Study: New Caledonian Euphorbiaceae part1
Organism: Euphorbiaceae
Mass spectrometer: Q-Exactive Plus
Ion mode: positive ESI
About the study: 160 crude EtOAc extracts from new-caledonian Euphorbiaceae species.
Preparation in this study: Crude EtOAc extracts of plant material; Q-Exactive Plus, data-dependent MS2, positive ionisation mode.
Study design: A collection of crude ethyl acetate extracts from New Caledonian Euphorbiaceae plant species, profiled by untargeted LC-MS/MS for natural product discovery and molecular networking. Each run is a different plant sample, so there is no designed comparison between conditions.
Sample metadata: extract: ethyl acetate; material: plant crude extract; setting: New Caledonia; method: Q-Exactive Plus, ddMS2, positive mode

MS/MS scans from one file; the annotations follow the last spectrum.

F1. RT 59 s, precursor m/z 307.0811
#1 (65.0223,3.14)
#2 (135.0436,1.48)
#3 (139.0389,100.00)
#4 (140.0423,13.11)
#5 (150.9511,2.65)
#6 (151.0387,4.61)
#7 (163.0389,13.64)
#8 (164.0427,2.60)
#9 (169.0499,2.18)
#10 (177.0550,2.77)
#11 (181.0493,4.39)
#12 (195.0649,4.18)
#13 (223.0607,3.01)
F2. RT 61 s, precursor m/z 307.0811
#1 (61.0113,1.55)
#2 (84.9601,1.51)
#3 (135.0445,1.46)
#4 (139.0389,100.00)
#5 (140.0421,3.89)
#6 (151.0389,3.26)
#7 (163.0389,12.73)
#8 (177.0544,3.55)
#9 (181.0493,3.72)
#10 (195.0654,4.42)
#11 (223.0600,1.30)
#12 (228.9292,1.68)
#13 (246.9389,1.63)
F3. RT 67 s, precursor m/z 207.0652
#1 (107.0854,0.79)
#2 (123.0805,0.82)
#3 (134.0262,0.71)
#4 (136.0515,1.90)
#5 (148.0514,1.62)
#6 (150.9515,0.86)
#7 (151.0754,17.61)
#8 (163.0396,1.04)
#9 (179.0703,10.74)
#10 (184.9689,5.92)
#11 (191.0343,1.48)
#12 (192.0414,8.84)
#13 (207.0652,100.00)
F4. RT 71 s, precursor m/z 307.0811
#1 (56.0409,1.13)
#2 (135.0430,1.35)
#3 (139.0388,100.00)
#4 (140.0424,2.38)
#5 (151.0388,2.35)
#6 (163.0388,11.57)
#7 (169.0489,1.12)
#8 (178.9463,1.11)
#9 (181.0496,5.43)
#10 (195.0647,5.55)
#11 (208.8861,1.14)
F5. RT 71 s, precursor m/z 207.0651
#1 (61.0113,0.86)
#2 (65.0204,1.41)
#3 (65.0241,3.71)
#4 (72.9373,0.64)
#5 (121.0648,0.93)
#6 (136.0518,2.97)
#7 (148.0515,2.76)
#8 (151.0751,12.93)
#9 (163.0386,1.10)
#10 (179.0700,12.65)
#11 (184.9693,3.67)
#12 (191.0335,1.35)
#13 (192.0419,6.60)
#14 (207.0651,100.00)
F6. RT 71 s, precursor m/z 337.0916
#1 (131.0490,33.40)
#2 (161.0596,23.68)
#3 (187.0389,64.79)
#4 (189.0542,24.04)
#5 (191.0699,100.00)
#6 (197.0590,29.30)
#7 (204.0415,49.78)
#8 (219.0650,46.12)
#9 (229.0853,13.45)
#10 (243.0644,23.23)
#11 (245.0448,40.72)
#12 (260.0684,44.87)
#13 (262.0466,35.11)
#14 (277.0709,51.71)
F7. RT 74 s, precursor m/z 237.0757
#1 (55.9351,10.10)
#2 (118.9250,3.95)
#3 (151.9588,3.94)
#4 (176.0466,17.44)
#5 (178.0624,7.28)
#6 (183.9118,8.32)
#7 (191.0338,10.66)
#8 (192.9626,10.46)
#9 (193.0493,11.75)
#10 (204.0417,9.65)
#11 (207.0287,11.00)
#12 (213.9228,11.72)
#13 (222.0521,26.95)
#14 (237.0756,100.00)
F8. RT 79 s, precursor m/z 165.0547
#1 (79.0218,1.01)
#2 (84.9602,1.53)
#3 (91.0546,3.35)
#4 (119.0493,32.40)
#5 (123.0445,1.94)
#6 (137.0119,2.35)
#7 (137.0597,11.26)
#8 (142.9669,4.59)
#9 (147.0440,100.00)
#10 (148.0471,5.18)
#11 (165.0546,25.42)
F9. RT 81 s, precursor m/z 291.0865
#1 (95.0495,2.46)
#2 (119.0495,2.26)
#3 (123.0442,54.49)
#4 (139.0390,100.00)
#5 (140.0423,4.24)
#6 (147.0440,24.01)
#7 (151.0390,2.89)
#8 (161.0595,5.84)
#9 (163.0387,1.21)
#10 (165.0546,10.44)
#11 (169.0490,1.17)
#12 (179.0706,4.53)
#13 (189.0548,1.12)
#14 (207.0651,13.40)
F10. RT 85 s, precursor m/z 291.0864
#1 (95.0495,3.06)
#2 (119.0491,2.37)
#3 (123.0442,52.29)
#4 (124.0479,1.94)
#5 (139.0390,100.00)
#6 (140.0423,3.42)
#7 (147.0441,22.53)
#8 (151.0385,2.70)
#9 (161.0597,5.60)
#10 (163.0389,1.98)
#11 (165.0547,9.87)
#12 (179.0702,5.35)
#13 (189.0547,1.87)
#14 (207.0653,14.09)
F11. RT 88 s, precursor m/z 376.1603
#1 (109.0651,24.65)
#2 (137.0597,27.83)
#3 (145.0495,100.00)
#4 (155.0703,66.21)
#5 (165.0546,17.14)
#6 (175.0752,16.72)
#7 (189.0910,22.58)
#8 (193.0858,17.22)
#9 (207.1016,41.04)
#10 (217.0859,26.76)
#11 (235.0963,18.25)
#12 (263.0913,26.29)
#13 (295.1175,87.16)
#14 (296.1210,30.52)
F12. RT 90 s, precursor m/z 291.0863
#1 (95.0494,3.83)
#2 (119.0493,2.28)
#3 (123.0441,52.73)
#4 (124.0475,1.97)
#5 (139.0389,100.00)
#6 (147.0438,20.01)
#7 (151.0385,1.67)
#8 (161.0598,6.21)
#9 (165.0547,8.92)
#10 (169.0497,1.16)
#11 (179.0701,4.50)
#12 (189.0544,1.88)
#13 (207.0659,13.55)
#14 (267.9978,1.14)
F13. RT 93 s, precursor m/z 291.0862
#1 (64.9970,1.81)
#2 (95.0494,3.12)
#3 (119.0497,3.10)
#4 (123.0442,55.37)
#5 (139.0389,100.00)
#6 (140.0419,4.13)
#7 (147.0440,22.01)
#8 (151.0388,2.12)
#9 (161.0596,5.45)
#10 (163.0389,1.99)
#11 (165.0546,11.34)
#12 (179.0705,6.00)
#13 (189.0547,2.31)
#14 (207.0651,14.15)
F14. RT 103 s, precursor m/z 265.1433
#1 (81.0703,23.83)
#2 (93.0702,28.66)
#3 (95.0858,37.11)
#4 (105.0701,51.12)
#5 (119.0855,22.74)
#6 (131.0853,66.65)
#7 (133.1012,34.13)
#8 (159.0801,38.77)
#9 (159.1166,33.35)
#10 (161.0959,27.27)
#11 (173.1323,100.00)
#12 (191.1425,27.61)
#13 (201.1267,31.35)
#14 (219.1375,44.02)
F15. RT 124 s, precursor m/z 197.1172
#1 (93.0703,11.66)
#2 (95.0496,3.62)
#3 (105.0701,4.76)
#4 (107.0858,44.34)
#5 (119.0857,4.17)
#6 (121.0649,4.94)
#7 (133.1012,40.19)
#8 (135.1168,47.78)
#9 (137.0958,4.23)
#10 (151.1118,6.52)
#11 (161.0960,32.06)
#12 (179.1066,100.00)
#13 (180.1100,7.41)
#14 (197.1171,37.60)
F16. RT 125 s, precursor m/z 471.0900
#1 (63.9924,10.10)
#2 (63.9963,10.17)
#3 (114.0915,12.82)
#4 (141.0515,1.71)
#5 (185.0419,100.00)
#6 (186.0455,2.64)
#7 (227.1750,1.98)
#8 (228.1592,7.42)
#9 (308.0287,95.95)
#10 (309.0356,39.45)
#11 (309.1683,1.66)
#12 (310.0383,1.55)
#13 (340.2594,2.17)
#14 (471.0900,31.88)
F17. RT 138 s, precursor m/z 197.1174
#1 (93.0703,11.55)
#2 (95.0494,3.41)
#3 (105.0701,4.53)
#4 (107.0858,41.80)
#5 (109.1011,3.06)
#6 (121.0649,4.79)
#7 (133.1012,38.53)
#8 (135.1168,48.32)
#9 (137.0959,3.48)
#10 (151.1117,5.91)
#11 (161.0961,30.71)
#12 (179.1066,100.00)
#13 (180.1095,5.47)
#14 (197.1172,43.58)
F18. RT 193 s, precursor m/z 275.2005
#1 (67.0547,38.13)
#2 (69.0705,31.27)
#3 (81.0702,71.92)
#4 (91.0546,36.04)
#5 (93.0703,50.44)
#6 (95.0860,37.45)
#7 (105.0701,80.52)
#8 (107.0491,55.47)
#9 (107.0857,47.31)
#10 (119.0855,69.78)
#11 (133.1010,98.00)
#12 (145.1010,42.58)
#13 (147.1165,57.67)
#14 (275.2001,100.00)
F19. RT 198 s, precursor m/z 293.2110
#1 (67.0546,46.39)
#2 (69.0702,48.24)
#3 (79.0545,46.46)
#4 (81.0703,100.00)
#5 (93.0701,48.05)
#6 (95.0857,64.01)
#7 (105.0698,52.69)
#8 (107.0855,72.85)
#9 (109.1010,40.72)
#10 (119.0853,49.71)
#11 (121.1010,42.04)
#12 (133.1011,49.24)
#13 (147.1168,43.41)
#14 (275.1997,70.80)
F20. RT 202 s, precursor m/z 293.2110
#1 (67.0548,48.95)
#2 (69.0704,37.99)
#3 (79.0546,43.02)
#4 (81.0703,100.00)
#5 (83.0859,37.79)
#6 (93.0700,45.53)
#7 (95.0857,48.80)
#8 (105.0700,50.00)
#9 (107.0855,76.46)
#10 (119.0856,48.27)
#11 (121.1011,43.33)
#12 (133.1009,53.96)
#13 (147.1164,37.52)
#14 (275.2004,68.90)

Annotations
F1 (307.0811): C15H14O7, seen as [M+H]+. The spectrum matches Epigallocatechin, Oc1cc(O)c2c(c1)OC(c1cc(O)c(O)c(O)c1)C(O)C2 (MSI level 2).
Fragment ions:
m/z 135.0436 C8H7O2+
m/z 139.0389 C7H7O3+
m/z 151.0387 C8H7O3+
m/z 163.0389 C9H7O3+
m/z 169.0499 C8H9O4+
m/z 177.0550 C10H9O3+
m/z 181.0493 C9H9O4+ (*C1Oc2cc(O)cc(O)c2CC1O)
m/z 195.0649 C10H11O4+
m/z 223.0607 C11H11O5+
F2 (307.0811): Putatively Epigallocatechin (C15H14O7, [M+H]+): Oc1cc(O)c2c(c1)OC(c1cc(O)c(O)c(O)c1)C(O)C2.
Fragment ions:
m/z 135.0445 C8H7O2+
m/z 139.0389 C7H7O3+
m/z 151.0389 C8H7O3+
m/z 163.0389 C9H7O3+
m/z 177.0544 C10H9O3+
m/z 181.0493 C9H9O4+ (*C1Oc2cc(O)cc(O)c2CC1O)
m/z 195.0654 C10H11O4+
m/z 223.0600 C11H11O5+
F3 (207.0652): [M+H]+, C11H10O4, COc1cc2ccc(=O)oc2cc1OC, Scoparone [level 2].
Fragment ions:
m/z 136.0515 C8H8O2+•
m/z 151.0754 C9H11O2+
m/z 163.0396 C9H7O3+
m/z 179.0703 C10H11O3+
m/z 191.0343 C10H7O4+
m/z 192.0414 C10H8O4+•
m/z 207.0652 C11H11O4+ precursor
F4 (307.0811): Level 2: Epigallocatechin | C15H14O7 | [M+H]+ | Oc1cc(O)c2c(c1)OC(c1cc(O)c(O)c(O)c1)C(O)C2.
Fragment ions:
m/z 139.0388 C7H7O3+
m/z 151.0388 C8H7O3+
m/z 163.0388 C9H7O3+
m/z 169.0489 C8H9O4+
m/z 181.0496 C9H9O4+ (*C1Oc2cc(O)cc(O)c2CC1O)
m/z 195.0647 C10H11O4+
F5 (207.0651): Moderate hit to Scoparone, O(C)c1cc2oc(=O)ccc2cc1OC; C11H10O4 as [M+H]+. The formula is firmer than the structure.
Fragment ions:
m/z 136.0518 C8H8O2+•
m/z 148.0515 C9H8O2+•
m/z 151.0751 C9H11O2+
m/z 163.0386 C9H7O3+
m/z 179.0700 C10H11O3+
m/z 191.0335 C10H7O4+
m/z 192.0419 C10H8O4+•
m/z 207.0651 C11H11O4+ precursor
F6 (337.0916): Unassigned.
F7 (237.0757): [M+H]+ of C12H12O5. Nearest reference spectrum 6,7,8-trimethoxychromen-2-one, O=c1ccc2cc(OC)c(OC)c(OC)c2o1; the fit is partial, so an isomer is as likely.
Fragment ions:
m/z 176.0466 C10H8O3+•
m/z 178.0624 C10H10O3+•
m/z 191.0338 C10H7O4+
m/z 193.0493 C10H9O4+
m/z 204.0417 C11H8O4+•
m/z 207.0287 C10H7O5+
m/z 222.0521 C11H10O5+•
m/z 237.0756 C12H13O5+ precursor
F8 (165.0547): Unknown.
F9 (291.0865): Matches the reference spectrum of epicatechin. Formula C15H14O6, ion [M+H]+, structure Oc1cc(O)c2c(c1)OC(c1ccc(O)c(O)c1)C(O)C2. The isomer 3`,4,4`,5,7-Pentahydroxyflavan (Oc1cc(O)c2c(c1)OC(c1ccc(O)c(O)c1)CC2O) fits about as well.
Fragment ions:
m/z 95.0495 C6H7O+
m/z 119.0495 C8H7O+
m/z 123.0442 C7H7O2+
m/z 139.0390 C7H7O3+
m/z 147.0440 C9H7O2+
m/z 151.0390 C8H7O3+
m/z 161.0595 C10H9O2+
m/z 163.0387 C9H7O3+
m/z 165.0546 C9H9O3+
m/z 169.0490 C8H9O4+
m/z 179.0706 C10H11O3+
m/z 189.0548 C11H9O3+
m/z 207.0651 C11H11O4+
F10 (291.0864): epicatechin, C15H14O6, [M+H]+, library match (level 2). SMILES Oc1cc(O)c2c(c1)OC(c1ccc(O)c(O)c1)C(O)C2 The isomer 3`,4,4`,5,7-Pentahydroxyflavan (Oc1cc(O)c2c(c1)OC(c1ccc(O)c(O)c1)CC2O) fits about as well.
Fragment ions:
m/z 95.0495 C6H7O+
m/z 119.0491 C8H7O+
m/z 123.0442 C7H7O2+
m/z 139.0390 C7H7O3+
m/z 147.0441 C9H7O2+
m/z 151.0385 C8H7O3+
m/z 161.0597 C10H9O2+
m/z 163.0389 C9H7O3+
m/z 165.0547 C9H9O3+
m/z 179.0702 C10H11O3+
m/z 189.0547 C11H9O3+
m/z 207.0653 C11H11O4+
F11 (376.1603): Unassigned.
F12 (291.0863): [M+H]+, C15H14O6, Oc1cc(O)c2c(c1)OC(c1ccc(O)c(O)c1)C(O)C2, epicatechin [level 2] The isomer 3`,4,4`,5,7-Pentahydroxyflavan (Oc1cc(O)c2c(c1)OC(c1ccc(O)c(O)c1)CC2O) fits about as well.
Fragment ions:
m/z 95.0494 C6H7O+
m/z 119.0493 C8H7O+
m/z 123.0441 C7H7O2+
m/z 139.0389 C7H7O3+
m/z 147.0438 C9H7O2+
m/z 151.0385 C8H7O3+
m/z 161.0598 C10H9O2+
m/z 165.0547 C9H9O3+
m/z 169.0497 C8H9O4+
m/z 179.0701 C10H11O3+
m/z 189.0544 C11H9O3+
m/z 207.0659 C11H11O4+
F13 (291.0862): Neutral formula C15H14O6 ([M+H]+); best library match epicatechin, SMILES Oc1cc(O)c2c(c1)OC(c1ccc(O)c(O)c1)C(O)C2. Could also be 3`,4,4`,5,7-Pentahydroxyflavan (Oc1cc(O)c2c(c1)OC(c1ccc(O)c(O)c1)CC2O).
Fragment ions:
m/z 95.0494 C6H7O+
m/z 119.0497 C8H7O+
m/z 123.0442 C7H7O2+
m/z 139.0389 C7H7O3+
m/z 147.0440 C9H7O2+
m/z 151.0388 C8H7O3+
m/z 161.0596 C10H9O2+
m/z 163.0389 C9H7O3+
m/z 165.0546 C9H9O3+
m/z 179.0705 C10H11O3+
m/z 189.0547 C11H9O3+
m/z 207.0651 C11H11O4+
F14 (265.1433): C15H22O5, [M+H-H2O]+: artemisinin or an isomer (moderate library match). CC1CCC2C(C)C(=O)OC3OC4(C)CCC1C32OO4.
Fragment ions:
m/z 81.0703 C6H9+
m/z 93.0702 C7H9+
m/z 95.0858 C7H11+
m/z 105.0701 C8H9+
m/z 119.0855 C9H11+
m/z 131.0853 C10H11+
m/z 159.0801 C11H11O+
m/z 159.1166 C12H15+
m/z 161.0959 C11H13O+
m/z 173.1323 C13H17+
m/z 191.1425 C13H19O+
m/z 201.1267 C14H17O+
m/z 219.1375 C14H19O2+
F15 (197.1172): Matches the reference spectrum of Loliolide. Formula C11H16O3, ion [M+H]+, structure CC1(C)CC(O)CC2(C)OC(=O)C=C12.
Fragment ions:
m/z 93.0703 C7H9+
m/z 95.0496 C6H7O+
m/z 105.0701 C8H9+
m/z 107.0858 C8H11+
m/z 119.0857 C9H11+
m/z 121.0649 C8H9O+
m/z 137.0958 C9H13O+
m/z 151.1118 C10H15O+
m/z 161.0960 C11H13O+
m/z 179.1066 C11H15O2+
m/z 197.1171 C11H17O3+ precursor
F16 (471.0900): No confident match or formula.
F17 (197.1174): [M+H]+ of Loliolide (C11H16O3); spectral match. C1(=O)C=C2C(C)(C)CC(O)CC2(C)O1.
Fragment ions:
m/z 93.0703 C7H9+
m/z 95.0494 C6H7O+
m/z 105.0701 C8H9+
m/z 107.0858 C8H11+
m/z 109.1011 C8H13+
m/z 121.0649 C8H9O+
m/z 137.0959 C9H13O+
m/z 151.1117 C10H15O+
m/z 161.0961 C11H13O+
m/z 179.1066 C11H15O2+
m/z 197.1172 C11H17O3+ precursor
F18 (275.2005): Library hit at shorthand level: FA 18:4;O | C18H28O3 | [M+H-H2O]+.
Fragment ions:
m/z 67.0547 C5H7+
m/z 69.0705 C5H9+
m/z 81.0702 C6H9+
m/z 91.0546 C7H7+
m/z 93.0703 C7H9+
m/z 95.0860 C7H11+
m/z 105.0701 C8H9+
m/z 107.0491 C7H7O+
m/z 107.0857 C8H11+
m/z 119.0855 C9H11+
m/z 145.1010 C11H13+
m/z 275.2001 C18H27O2+ precursor
F19 (293.2110): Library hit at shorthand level: FA 18:2;O3 | C18H32O5 | [M+H-2H2O]+.
Fragment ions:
m/z 67.0546 C5H7+
m/z 69.0702 C5H9+
m/z 79.0545 C6H7+
m/z 81.0703 C6H9+
m/z 93.0701 C7H9+
m/z 95.0857 C7H11+
m/z 105.0698 C8H9+
m/z 107.0855 C8H11+
m/z 109.1010 C8H13+
m/z 119.0853 C9H11+
F20 (293.2110): C18H32O5, seen as [M+H-2H2O]+: FA 18:2;O3.
Fragment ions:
m/z 67.0548 C5H7+
m/z 69.0704 C5H9+
m/z 79.0546 C6H7+
m/z 81.0703 C6H9+
m/z 83.0859 C6H11+
m/z 93.0700 C7H9+
m/z 95.0857 C7H11+
m/z 105.0700 C8H9+
m/z 107.0855 C8H11+
m/z 119.0856 C9H11+
m/z 275.2004 C18H27O2+
